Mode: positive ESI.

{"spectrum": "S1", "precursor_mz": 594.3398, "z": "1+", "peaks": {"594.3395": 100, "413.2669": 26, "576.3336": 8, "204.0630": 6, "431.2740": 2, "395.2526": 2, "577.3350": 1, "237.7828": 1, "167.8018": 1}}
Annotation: Putatively Tyr-CA (C33H49NO7, [M+Na]+): CC(CCC(=O)NC(Cc1ccc(O)cc1)C(=O)O)C1CCC2C3C(O)CC4CC(O)CCC4(C)C3CC(O)C12C. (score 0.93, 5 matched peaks). tR 5.3 min.
Assigned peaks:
- 204.0630 C9H11NNaO3+
- 413.2669 C24H38NaO4+
- 594.3395 C33H49NNaO7+ precursor

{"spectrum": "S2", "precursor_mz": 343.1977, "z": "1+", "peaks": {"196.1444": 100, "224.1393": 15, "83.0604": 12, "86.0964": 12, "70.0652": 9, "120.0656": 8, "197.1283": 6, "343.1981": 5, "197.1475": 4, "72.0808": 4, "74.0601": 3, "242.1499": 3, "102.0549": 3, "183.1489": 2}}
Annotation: Likely formula C15H26N4O5 ([M+H]+, ion C15H27N4O5+). (p = 0.78). tR 2.1 min.
Assigned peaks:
- 70.0652 C4H8N+
- 72.0808 C4H10N+
- 83.0604 C4H7N2+
- 86.0964 C5H12N+
- 120.0656 C4H10NO3+
- 196.1444 C10H18N3O+
- 197.1283 C10H17N2O2+
- 224.1393 C11H18N3O2+
- 343.1981 C15H27N4O5+ precursor

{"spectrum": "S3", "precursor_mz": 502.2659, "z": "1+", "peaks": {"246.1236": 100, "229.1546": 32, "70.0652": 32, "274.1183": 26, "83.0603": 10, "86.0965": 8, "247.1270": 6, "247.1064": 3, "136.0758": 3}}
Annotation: Ion formula C25H36N5O6+; adduct and structure open. (p = 0.95). tR 3.1 min.
Assigned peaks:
- 70.0652 C4H8N+
- 83.0603 C4H7N2+
- 86.0965 C5H12N+
- 229.1546 C11H21N2O3+
- 246.1236 C13H16N3O2+
- 274.1183 C14H16N3O3+

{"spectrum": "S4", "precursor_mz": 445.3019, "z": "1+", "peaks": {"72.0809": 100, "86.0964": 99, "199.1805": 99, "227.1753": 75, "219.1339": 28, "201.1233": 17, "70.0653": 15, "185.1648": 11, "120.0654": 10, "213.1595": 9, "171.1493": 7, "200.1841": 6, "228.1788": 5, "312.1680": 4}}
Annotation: Likely formula C21H40N4O6 ([M+H]+, ion C21H41N4O6+). Likely class: Polypeptides. (p = 0.97). tR 3.1 min.
Assigned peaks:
- 70.0653 C4H8N+
- 72.0809 C4H10N+
- 86.0964 C5H12N+
- 120.0654 C4H10NO3+
- 171.1493 C9H19N2O+
- 185.1648 C10H21N2O+
- 199.1805 C11H23N2O+
- 201.1233 C9H17N2O3+
- 213.1595 C11H21N2O2+
- 219.1339 C9H19N2O4+
- 227.1753 C12H23N2O2+

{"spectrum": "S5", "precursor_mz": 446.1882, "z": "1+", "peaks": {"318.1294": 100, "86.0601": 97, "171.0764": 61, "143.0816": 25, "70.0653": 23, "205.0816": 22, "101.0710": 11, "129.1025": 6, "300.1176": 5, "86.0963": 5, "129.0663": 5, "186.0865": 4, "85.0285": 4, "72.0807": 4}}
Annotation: Likely formula C17H27N5O9 ([M+H]+, ion C17H28N5O9+). (p = 1.00). tR 1.5 min.
Possible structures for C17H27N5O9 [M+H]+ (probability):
- CC(NC(=O)CN)C(=O)N1CC(O)CC1C(=O)NCC(=O)NC(CCC(=O)O)C(=O)O (in silico), p=0.11
- none of these, p=0.89
Assigned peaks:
- 70.0653 C4H8N+
- 86.0601 C4H8NO+
- 86.0963 C5H12N+
- 101.0710 C4H9N2O+
- 129.0663 C5H9N2O2+
- 129.1025 C6H13N2O+
- 143.0816 C6H11N2O2+
- 171.0764 C7H11N2O3+
- 186.0865 C7H12N3O3+
- 205.0816 C7H13N2O5+
- 318.1294 C12H20N3O7+

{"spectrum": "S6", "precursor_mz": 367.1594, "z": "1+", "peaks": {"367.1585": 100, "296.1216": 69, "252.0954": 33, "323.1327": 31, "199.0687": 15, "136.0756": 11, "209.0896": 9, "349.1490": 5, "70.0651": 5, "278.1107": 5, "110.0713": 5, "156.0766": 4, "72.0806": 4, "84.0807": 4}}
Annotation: Likely formula C14H24N4O6 ([M+Na]+, ion C14H24N4NaO6+). (p = 0.99). tR 1.8 min.
Possible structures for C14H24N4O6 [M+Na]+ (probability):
- CC(NC(=O)C1CCCN1C(=O)C(NC(=O)CN)C(C)O)C(=O)O (in silico), p=0.08
- CC(NC(=O)C1CCCN1C(=O)CNC(=O)C(N)C(C)O)C(=O)O (in silico), p=0.05
- none of these, p=0.87
Assigned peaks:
- 70.0651 C4H8N+
- 72.0806 C4H10N+
- 84.0807 C5H10N+
- 110.0713 C5H8N3+
- 136.0756 C8H10NO+
- 156.0766 C6H10N3O2+
- 199.0687 C6H12N2NaO4+
- 209.0896 C8H14N2NaO3+
- 252.0954 C9H15N3NaO4+
- 278.1107 C11H17N3NaO4+
- 296.1216 C11H19N3NaO5+
- 323.1327 C12H20N4NaO5+
- 349.1490 C14H22N4NaO5+
- 367.1585 C14H24N4NaO6+ precursor

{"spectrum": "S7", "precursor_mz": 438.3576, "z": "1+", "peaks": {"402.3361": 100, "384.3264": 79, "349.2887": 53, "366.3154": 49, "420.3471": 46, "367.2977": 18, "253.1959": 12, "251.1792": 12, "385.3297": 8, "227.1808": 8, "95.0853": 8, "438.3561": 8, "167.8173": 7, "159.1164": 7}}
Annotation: Likely formula C26H47NO4 ([M+H]+, ion C26H48NO4+). (p = 0.97). tR 4.4 min.
Possible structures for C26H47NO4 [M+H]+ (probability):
- CC(CCC(O)CCN)C1CCC2C3C(O)CC4CC(O)CCC4(C)C3CC(O)C12C (in silico), p=0.07
- CC(N)C(O)CCC(C)C1CCC2C3C(O)CC4CC(O)CCC4(C)C3CC(O)C12C (in silico), p=0.05
- none of these, p=0.88
Assigned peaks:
- 95.0853 C7H11+
- 159.1164 C12H15+
- 349.2887 C26H37+
- 366.3154 C26H40N+
- 384.3264 C26H42NO+
- 402.3361 C26H44NO2+
- 420.3471 C26H46NO3+
- 438.3561 C26H48NO4+ precursor

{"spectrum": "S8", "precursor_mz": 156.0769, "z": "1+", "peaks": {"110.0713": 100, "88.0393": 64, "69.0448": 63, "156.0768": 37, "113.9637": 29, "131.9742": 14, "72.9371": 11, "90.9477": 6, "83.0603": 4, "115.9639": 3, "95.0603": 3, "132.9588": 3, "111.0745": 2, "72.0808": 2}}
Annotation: Formula C6H9N3O2, ion [M+H]+. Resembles 3-(1-Pyrazolyl)-alanine (NC(Cn1cccn1)C(=O)O) but not peak for peak; possibly an isomer. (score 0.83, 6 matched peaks). tR 0.8 min.
Assigned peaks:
- 69.0448 C3H5N2+
- 83.0603 C4H7N2+
- 88.0393 C3H6NO2+
- 110.0713 C5H8N3+
- 156.0768 C6H10N3O2+ precursor

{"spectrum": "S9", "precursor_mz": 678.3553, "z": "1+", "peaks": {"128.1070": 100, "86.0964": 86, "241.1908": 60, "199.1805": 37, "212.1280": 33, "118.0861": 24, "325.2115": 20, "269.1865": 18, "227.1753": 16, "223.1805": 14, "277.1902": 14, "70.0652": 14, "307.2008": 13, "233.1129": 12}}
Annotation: Likely formula C29H51N5O13 ([M+H]+, ion C29H52N5O13+). Likely class: Carboxylic acids and derivatives. (p = 0.98). tR 3.9 min.
Assigned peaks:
- 70.0652 C4H8N+
- 86.0964 C5H12N+
- 118.0861 C5H12NO2+
- 128.1070 C7H14NO+
- 199.1805 C11H23N2O+
- 212.1280 C11H18NO3+
- 223.1805 C13H23N2O+
- 227.1753 C12H23N2O2+
- 233.1129 C9H17N2O5+
- 241.1908 C13H25N2O2+
- 269.1865 C14H25N2O3+
- 277.1902 C16H25N2O2+
- 307.2008 C17H27N2O3+
- 325.2115 C17H29N2O4+

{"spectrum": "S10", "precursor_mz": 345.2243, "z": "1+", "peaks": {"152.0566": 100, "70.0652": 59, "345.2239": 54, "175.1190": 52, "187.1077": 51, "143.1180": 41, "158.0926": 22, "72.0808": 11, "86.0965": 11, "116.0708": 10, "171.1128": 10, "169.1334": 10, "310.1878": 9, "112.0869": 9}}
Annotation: Likely formula C14H28N6O4 ([M+H]+, ion C14H29N6O4+). (p = 0.99). tR 1.6 min.
Assigned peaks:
- 70.0652 C4H8N+
- 72.0808 C4H10N+
- 86.0965 C5H12N+
- 112.0869 C5H10N3+
- 116.0708 C5H10NO2+
- 143.1180 C7H15N2O+
- 152.0566 C5H6N5O+
- 158.0926 C6H12N3O2+
- 169.1334 C9H17N2O+
- 171.1128 C8H15N2O2+
- 175.1190 C6H15N4O2+
- 187.1077 C8H15N2O3+
- 310.1878 C14H24N5O3+
- 345.2239 C14H29N6O4+ precursor

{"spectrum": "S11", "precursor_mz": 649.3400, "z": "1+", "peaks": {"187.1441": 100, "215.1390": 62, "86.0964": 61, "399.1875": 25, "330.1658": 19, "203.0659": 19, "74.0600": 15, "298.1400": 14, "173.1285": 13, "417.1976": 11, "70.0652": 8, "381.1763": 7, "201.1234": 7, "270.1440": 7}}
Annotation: Likely formula C27H48N6O12 ([M+H]+, ion C27H49N6O12+). (p = 0.99). tR 2.9 min.
Assigned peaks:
- 70.0652 C4H8N+
- 74.0600 C3H8NO+
- 86.0964 C5H12N+
- 173.1285 C8H17N2O2+
- 187.1441 C9H19N2O2+
- 201.1234 C9H17N2O3+
- 203.0659 C7H11N2O5+
- 215.1390 C10H19N2O3+
- 270.1440 C12H20N3O4+
- 298.1400 C13H20N3O5+
- 330.1658 C14H24N3O6+
- 399.1875 C17H27N4O7+

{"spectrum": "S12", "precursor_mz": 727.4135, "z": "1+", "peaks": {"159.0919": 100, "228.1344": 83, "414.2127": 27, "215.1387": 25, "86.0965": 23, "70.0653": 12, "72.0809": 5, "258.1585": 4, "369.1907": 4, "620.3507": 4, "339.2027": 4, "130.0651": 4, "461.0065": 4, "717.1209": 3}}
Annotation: Likely formula C36H54N8O8 ([M+H]+, ion C36H55N8O8+). (p = 0.99). tR 3.8 min.
Assigned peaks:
- 70.0653 C4H8N+
- 72.0809 C4H10N+
- 86.0965 C5H12N+
- 159.0919 C10H11N2+
- 215.1387 C10H19N2O3+
- 228.1344 C10H18N3O3+

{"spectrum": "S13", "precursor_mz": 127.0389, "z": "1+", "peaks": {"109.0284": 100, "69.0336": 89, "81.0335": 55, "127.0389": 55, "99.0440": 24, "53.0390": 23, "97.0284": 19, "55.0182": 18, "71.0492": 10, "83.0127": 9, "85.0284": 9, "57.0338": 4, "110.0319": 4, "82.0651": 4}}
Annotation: Ion formula C6H7O3+; adduct and structure open. (p = 1.00). tR 0.7 min.
Assigned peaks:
- 53.0390 C4H5+
- 55.0182 C3H3O+
- 57.0338 C3H5O+
- 69.0336 C4H5O+
- 71.0492 C4H7O+
- 81.0335 C5H5O+
- 83.0127 C4H3O2+
- 85.0284 C4H5O2+
- 97.0284 C5H5O2+
- 99.0440 C5H7O2+
- 109.0284 C6H5O2+
- 127.0389 C6H7O3+ precursor

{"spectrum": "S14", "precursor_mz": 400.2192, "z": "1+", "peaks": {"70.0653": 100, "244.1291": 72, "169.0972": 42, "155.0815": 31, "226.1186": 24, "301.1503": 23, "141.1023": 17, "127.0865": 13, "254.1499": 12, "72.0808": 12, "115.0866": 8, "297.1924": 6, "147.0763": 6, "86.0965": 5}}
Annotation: Likely formula C17H29N5O6 ([M+H]+, ion C17H30N5O6+). (p = 0.96). tR 2.3 min.
Possible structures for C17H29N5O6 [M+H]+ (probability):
- CC(NC(=O)C1CCCN1C(=O)CNC(=O)C(N)C(C)C)C(=O)NCC(=O)O (in silico), p=0.20
- none of these, p=0.80
Assigned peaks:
- 70.0653 C4H8N+
- 72.0808 C4H10N+
- 86.0965 C5H12N+
- 115.0866 C5H11N2O+
- 127.0865 C6H11N2O+
- 141.1023 C7H13N2O+
- 147.0763 C5H11N2O3+
- 155.0815 C7H11N2O2+
- 169.0972 C8H13N2O2+
- 226.1186 C10H16N3O3+
- 244.1291 C10H18N3O4+
- 254.1499 C12H20N3O3+
- 297.1924 C14H25N4O3+
- 301.1503 C12H21N4O5+

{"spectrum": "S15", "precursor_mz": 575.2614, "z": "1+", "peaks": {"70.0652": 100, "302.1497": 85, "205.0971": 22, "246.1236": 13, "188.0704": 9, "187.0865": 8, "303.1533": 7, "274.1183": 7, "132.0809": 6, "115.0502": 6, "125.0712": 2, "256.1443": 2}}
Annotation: Ion formula C30H35N6O6+; adduct and structure open. Likely class: Polypeptides. (p = 0.98). tR 3.9 min.
Assigned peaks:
- 70.0652 C4H8N+
- 115.0502 C4H7N2O2+
- 132.0809 C9H10N+
- 187.0865 C11H11N2O+
- 188.0704 C11H10NO2+
- 205.0971 C11H13N2O2+
- 246.1236 C13H16N3O2+
- 274.1183 C14H16N3O3+
- 302.1497 C16H20N3O3+

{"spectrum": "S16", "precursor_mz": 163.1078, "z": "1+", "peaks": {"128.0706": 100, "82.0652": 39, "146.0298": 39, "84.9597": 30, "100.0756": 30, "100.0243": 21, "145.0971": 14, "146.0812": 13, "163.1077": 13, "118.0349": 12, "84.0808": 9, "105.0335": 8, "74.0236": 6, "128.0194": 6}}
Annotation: Likely formula C6H14N2O3 ([M+H]+, ion C6H15N2O3+). (p = 0.97). tR 0.5 min.
Possible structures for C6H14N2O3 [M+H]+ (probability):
- 5-hydroxylysine, NCC(O)CCC(N)C(=O)O, p=0.37
- 2,6-diamino-6-hydroxyhexanoic acid, NC(O)CCCC(N)C(=O)O, p=0.05
- none of these, p=0.58
Assigned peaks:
- 74.0236 C2H4NO2+
- 82.0652 C5H8N+
- 84.0808 C5H10N+
- 100.0756 C5H10NO+
- 128.0706 C6H10NO2+
- 145.0971 C6H13N2O2+
- 146.0812 C6H12NO3+
- 163.1077 C6H15N2O3+ precursor

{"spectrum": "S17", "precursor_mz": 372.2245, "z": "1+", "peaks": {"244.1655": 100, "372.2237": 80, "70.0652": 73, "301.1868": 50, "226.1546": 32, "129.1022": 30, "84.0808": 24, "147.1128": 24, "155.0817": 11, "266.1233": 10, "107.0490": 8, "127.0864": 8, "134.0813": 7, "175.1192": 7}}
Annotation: Ion formula C16H30N5O5+; adduct and structure open. (p = 1.00). tR 2.0 min.
Assigned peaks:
- 70.0652 C4H8N+
- 84.0808 C5H10N+
- 107.0490 C7H7O+
- 127.0864 C6H11N2O+
- 129.1022 C6H13N2O+
- 134.0813 C5H12NO3+
- 147.1128 C6H15N2O2+
- 155.0817 C7H11N2O2+
- 175.1192 C6H15N4O2+
- 226.1546 C11H20N3O2+
- 244.1655 C11H22N3O3+
- 301.1868 C13H25N4O4+
- 372.2237 C16H30N5O5+ precursor

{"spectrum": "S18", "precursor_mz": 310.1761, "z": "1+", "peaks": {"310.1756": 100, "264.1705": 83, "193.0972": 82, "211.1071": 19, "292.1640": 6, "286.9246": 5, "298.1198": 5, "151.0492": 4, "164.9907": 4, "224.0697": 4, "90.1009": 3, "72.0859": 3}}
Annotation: Likely formula C15H23N3O4 ([M+H]+, ion C15H24N3O4+). (p = 0.93). tR 5.1 min.
Assigned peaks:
- 193.0972 C10H13N2O2+
- 211.1071 C10H15N2O3+
- 264.1705 C14H22N3O2+
- 310.1756 C15H24N3O4+ precursor

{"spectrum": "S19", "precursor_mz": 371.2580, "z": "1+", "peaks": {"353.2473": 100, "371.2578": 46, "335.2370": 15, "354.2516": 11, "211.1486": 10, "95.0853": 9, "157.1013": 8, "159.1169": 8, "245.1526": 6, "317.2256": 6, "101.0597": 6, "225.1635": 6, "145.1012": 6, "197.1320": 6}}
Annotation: Level 3: related to the [M+H-2H2O]+ ion of Cygnocholic acid, CC(CCC(=O)O)C1CC(O)C2C3C(O)CC4CC(O)CCC4(C)C3CCC12C, with -H2 (-2.0157 Da). That gives C24H35O3+. The scaffold is a hypothesis. tR 4.4 min.
Assigned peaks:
- 95.0853 C7H11+
- 145.1012 C11H13+
- 157.1013 C12H13+
- 159.1169 C12H15+
- 197.1320 C15H17+
- 211.1486 C16H19+
- 225.1635 C17H21+
- 245.1526 C16H21O2+
- 317.2256 C24H29+
- 335.2370 C24H31O+
- 353.2473 C24H33O2+
- 371.2578 C24H35O3+ precursor

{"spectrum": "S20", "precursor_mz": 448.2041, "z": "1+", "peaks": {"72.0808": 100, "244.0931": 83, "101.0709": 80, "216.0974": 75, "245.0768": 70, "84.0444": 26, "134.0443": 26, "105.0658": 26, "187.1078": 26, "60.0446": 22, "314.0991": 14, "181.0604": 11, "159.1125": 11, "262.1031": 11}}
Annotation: Likely formula C17H29N5O9 ([M+H]+, ion C17H30N5O9+). (p = 1.00). tR 1.3 min.
Possible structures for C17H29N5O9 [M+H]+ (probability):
- CC(C)C(N)C(=O)NC(CO)C(=O)NC(CCC(N)=O)C(=O)NC(CC(=O)O)C(=O)O (in silico), p=0.15
- none of these, p=0.85
Assigned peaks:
- 60.0446 C2H6NO+
- 72.0808 C4H10N+
- 84.0444 C4H6NO+
- 101.0709 C4H9N2O+
- 105.0658 C3H9N2O2+
- 134.0443 C4H8NO4+
- 159.1125 C7H15N2O2+
- 181.0604 C8H9N2O3+
- 187.1078 C8H15N2O3+
- 216.0974 C8H14N3O4+
- 244.0931 C9H14N3O5+
- 245.0768 C9H13N2O6+
- 262.1031 C9H16N3O6+
- 314.0991 C12H16N3O7+

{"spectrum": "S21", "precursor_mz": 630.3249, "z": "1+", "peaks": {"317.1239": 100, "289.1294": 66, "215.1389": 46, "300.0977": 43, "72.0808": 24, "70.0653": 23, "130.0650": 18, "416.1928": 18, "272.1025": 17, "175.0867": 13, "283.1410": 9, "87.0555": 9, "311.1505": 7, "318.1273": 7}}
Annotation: Likely formula C30H43N7O8 ([M+H]+, ion C30H44N7O8+). (p = 0.90). tR 3.4 min.
Assigned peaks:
- 70.0653 C4H8N+
- 72.0808 C4H10N+
- 87.0555 C3H7N2O+
- 130.0650 C9H8N+
- 175.0867 C10H11N2O+
- 215.1389 C10H19N2O3+
- 272.1025 C14H14N3O3+
- 283.1410 C12H19N4O4+
- 289.1294 C14H17N4O3+
- 300.0977 C15H14N3O4+
- 311.1505 C17H19N4O2+
- 416.1928 C20H26N5O5+

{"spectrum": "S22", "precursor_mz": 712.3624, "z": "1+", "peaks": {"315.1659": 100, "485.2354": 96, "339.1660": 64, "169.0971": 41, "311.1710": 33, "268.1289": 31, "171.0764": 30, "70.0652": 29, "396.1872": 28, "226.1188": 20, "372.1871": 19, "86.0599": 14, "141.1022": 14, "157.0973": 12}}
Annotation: Ion C39H47FN7O5+; neutral C39H46FN7O5, RDBE 20; structure open. tR 2.4 min.
Assigned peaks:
- 70.0652 C4H8N+
- 86.0599 C4H8NO+
- 141.1022 C7H13N2O+
- 157.0973 C7H13N2O2+
- 169.0971 C8H13N2O2+
- 171.0764 C7H11N2O3+
- 268.1289 C12H18N3O4+
- 311.1710 C14H23N4O4+
- 315.1659 C13H23N4O5+
- 339.1660 C15H23N4O5+
- 372.1871 C24H23FN3+
- 396.1872 C26H23FN3+
- 485.2354 C29H30FN4O2+

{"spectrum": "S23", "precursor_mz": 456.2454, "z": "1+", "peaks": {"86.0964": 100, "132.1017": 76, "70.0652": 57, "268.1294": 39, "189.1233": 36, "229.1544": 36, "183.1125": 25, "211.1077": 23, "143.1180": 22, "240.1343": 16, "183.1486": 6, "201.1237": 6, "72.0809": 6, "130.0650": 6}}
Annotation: Ion formula C20H34N5O7+; adduct and structure open. (p = 0.94). tR 3.4 min.
Assigned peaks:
- 70.0652 C4H8N+
- 72.0809 C4H10N+
- 86.0964 C5H12N+
- 130.0650 C9H8N+
- 132.1017 C6H14NO2+
- 143.1180 C7H15N2O+
- 183.1125 C9H15N2O2+
- 183.1486 C10H19N2O+
- 189.1233 C8H17N2O3+
- 201.1237 C9H17N2O3+
- 211.1077 C10H15N2O3+
- 229.1544 C11H21N2O3+
- 240.1343 C11H18N3O3+
- 268.1294 C12H18N3O4+

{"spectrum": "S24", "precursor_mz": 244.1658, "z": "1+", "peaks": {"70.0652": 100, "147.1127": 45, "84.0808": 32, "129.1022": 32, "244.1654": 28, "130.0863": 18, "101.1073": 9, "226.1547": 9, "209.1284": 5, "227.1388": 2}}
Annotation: Level 3: related to the [M+H]+ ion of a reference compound, CCCC=CC(=O)NC(CCCCN)C(=O)O, with +N -CH (+0.9952 Da). That gives C11H21N3O3 ([M+H]+). The link is tentative. tR 2.1 min.
Assigned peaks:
- 70.0652 C4H8N+
- 84.0808 C5H10N+
- 101.1073 C5H13N2+
- 129.1022 C6H13N2O+
- 130.0863 C6H12NO2+
- 147.1127 C6H15N2O2+
- 226.1547 C11H20N3O2+
- 227.1388 C11H19N2O3+
- 244.1654 C11H22N3O3+ precursor

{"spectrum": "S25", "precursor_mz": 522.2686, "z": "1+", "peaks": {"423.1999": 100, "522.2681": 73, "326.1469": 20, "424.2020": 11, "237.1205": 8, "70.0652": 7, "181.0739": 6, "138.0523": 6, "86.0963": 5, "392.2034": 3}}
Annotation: Likely formula C26H37N5O5 ([M+Na]+, ion C26H37N5NaO5+). Likely class: Polypeptides. (p = 0.99). tR 3.5 min.
Possible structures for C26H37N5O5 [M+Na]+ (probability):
- CC(C)C(NC(=O)C1CCCN1C(=O)C(NC(=O)C(N)Cc1c[nH]c2ccccc12)C(C)C)C(=O)O (in silico), p=0.22
- none of these, p=0.78
Assigned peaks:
- 70.0652 C4H8N+
- 86.0963 C5H12N+
- 138.0523 C5H9NNaO2+
- 181.0739 C10H10N2Na+
- 237.1205 C10H18N2NaO3+
- 326.1469 C16H21N3NaO3+
- 423.1999 C21H28N4NaO4+
- 522.2681 C26H37N5NaO5+ precursor

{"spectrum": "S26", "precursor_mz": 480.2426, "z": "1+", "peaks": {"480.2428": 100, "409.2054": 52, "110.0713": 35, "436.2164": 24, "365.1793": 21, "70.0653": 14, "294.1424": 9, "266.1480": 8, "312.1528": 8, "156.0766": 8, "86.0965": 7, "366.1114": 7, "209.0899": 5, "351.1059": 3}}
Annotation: Likely formula C20H35N5O7 ([M+Na]+, ion C20H35N5NaO7+). (p = 0.99). tR 2.5 min.
Assigned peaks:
- 70.0653 C4H8N+
- 86.0965 C5H12N+
- 110.0713 C5H8N3+
- 156.0766 C6H10N3O2+
- 209.0899 C8H14N2NaO3+
- 266.1480 C11H21N3NaO3+
- 294.1424 C12H21N3NaO4+
- 312.1528 C12H23N3NaO5+
- 365.1793 C15H26N4NaO5+
- 409.2054 C17H30N4NaO6+
- 436.2164 C18H31N5NaO6+
- 480.2428 C20H35N5NaO7+ precursor

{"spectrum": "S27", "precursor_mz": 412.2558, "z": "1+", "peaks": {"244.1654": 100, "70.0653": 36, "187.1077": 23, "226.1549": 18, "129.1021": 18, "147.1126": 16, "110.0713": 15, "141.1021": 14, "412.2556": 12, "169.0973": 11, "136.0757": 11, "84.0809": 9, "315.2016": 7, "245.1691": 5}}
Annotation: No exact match. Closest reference: prolylprolyllysine, NCCCCC(NC(=O)C1CCCN1C(=O)C1CCCN1)C(=O)O ([M+H]+ 341.2183), shifted by +71.0371 (+C3H5NO). Likely C19H33N5O5, observed as [M+H]+. The link is tentative. tR 1.8 min.
Assigned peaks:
- 70.0653 C4H8N+
- 84.0809 C5H10N+
- 110.0713 C5H8N3+
- 129.1021 C6H13N2O+
- 136.0757 C8H10NO+
- 141.1021 C7H13N2O+
- 147.1126 C6H15N2O2+
- 169.0973 C8H13N2O2+
- 187.1077 C8H15N2O3+
- 226.1549 C11H20N3O2+
- 244.1654 C11H22N3O3+
- 412.2556 C19H34N5O5+ precursor

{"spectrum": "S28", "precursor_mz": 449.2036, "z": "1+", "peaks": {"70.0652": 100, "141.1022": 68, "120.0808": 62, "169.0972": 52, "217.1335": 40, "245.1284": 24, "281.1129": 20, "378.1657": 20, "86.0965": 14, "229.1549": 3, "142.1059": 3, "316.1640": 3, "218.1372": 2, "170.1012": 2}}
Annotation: Likely formula C21H28N4O7 ([M+H]+, ion C21H29N4O7+). (p = 1.00). tR 2.8 min.
Possible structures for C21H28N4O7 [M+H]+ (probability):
- CC(N)C(=O)N1CCCC1C(=O)NC(Cc1ccccc1)C(=O)NC(CC(=O)O)C(=O)O (in silico), p=0.22
- none of these, p=0.78
Assigned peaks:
- 70.0652 C4H8N+
- 86.0965 C5H12N+
- 120.0808 C8H10N+
- 141.1022 C7H13N2O+
- 169.0972 C8H13N2O2+
- 217.1335 C13H17N2O+
- 245.1284 C14H17N2O2+
- 281.1129 C13H17N2O5+
- 378.1657 C18H24N3O6+

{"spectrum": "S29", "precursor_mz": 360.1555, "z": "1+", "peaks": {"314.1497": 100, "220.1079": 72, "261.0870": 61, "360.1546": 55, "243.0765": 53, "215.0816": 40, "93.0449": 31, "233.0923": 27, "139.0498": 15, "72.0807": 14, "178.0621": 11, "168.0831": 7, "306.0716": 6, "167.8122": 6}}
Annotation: Likely formula C18H21N3O5 ([M+H]+, ion C18H22N3O5+). (p = 0.98). tR 4.3 min.
Assigned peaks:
- 72.0807 C4H10N+
- 93.0449 C5H5N2+
- 139.0498 C6H7N2O2+
- 215.0816 C12H11N2O2+
- 220.1079 C11H14N3O2+
- 233.0923 C12H13N2O3+
- 243.0765 C13H11N2O3+
- 261.0870 C13H13N2O4+
- 314.1497 C17H20N3O3+
- 360.1546 C18H22N3O5+ precursor

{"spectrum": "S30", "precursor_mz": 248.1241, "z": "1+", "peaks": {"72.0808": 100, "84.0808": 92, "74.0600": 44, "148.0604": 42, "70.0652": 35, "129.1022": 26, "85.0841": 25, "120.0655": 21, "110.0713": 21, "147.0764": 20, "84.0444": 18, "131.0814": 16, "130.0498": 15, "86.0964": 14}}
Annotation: Likely formula C9H17N3O5 ([M+H]+, ion C9H18N3O5+). (p = 0.99). tR 0.7 min.
Possible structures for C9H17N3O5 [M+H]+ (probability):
- Gly-Ala-Thr, CC(NC(=O)CN)C(=O)NC(C(=O)O)C(C)O, p=0.10
- none of these, p=0.90
Assigned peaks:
- 70.0652 C4H8N+
- 72.0808 C4H10N+
- 74.0600 C3H8NO+
- 84.0444 C4H6NO+
- 84.0808 C5H10N+
- 86.0964 C5H12N+
- 110.0713 C5H8N3+
- 120.0655 C4H10NO3+
- 129.1022 C6H13N2O+
- 130.0498 C5H8NO3+
- 131.0814 C5H11N2O2+
- 147.0764 C5H11N2O3+
- 148.0604 C5H10NO4+

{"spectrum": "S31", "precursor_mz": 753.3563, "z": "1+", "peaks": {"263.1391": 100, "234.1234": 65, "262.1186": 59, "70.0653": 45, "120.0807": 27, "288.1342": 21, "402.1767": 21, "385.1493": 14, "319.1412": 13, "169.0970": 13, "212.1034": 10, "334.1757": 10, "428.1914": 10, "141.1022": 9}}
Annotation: Likely formula C36H48N8O10 ([M+H]+, ion C36H49N8O10+). (p = 0.96). tR 3.5 min.
Possible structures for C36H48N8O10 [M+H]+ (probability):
- CC(NC(=O)C(NC(=O)CNC(=O)C(Cc1ccccc1)NC(=O)C(N)CC(N)=O)C(C)O)C(=O)N1CCCC1C(=O)NC(Cc1ccccc1)C(=O)O (in silico), p=0.18
- none of these, p=0.82
Assigned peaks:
- 70.0653 C4H8N+
- 120.0807 C8H10N+
- 141.1022 C7H13N2O+
- 169.0970 C8H13N2O2+
- 212.1034 C9H14N3O3+
- 234.1234 C12H16N3O2+
- 262.1186 C13H16N3O3+
- 263.1391 C14H19N2O3+
- 288.1342 C15H18N3O3+
- 319.1412 C16H15N8+
- 334.1757 C17H24N3O4+
- 385.1493 C18H25O9+
- 428.1914 C20H30NO9+

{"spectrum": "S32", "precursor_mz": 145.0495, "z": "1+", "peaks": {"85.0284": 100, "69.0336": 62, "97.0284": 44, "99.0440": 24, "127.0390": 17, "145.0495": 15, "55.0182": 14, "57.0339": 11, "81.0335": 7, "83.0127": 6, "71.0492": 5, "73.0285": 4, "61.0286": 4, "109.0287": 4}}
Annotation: Ion formula C6H9O4+; adduct and structure open. (p = 1.00). tR 0.7 min.
Assigned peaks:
- 55.0182 C3H3O+
- 57.0339 C3H5O+
- 69.0336 C4H5O+
- 71.0492 C4H7O+
- 73.0285 C3H5O2+
- 81.0335 C5H5O+
- 83.0127 C4H3O2+
- 85.0284 C4H5O2+
- 97.0284 C5H5O2+
- 99.0440 C5H7O2+
- 127.0390 C6H7O3+
- 145.0495 C6H9O4+ precursor

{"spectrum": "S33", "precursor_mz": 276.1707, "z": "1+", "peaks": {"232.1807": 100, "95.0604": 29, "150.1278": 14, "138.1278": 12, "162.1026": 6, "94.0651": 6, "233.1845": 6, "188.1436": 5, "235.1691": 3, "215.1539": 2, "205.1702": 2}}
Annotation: Ion formula C15H22N3O2+; adduct and structure open. (p = 0.95). tR 3.9 min.
Possible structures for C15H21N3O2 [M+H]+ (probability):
- CCCCCc1cccn1C(Cc1cnc[nH]1)C(=O)O (in silico), p=0.12
- none of these, p=0.88
Assigned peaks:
- 94.0651 C6H8N+
- 95.0604 C5H7N2+
- 138.1278 C9H16N+
- 150.1278 C10H16N+
- 162.1026 C9H12N3+
- 188.1436 C13H18N+
- 232.1807 C14H22N3+

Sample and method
Species named by the depositors: Mammalia
MS platform: Q Exactive
Sample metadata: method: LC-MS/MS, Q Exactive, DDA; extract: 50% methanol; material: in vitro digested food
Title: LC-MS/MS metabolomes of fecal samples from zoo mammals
Keywords: Feces
MassIVE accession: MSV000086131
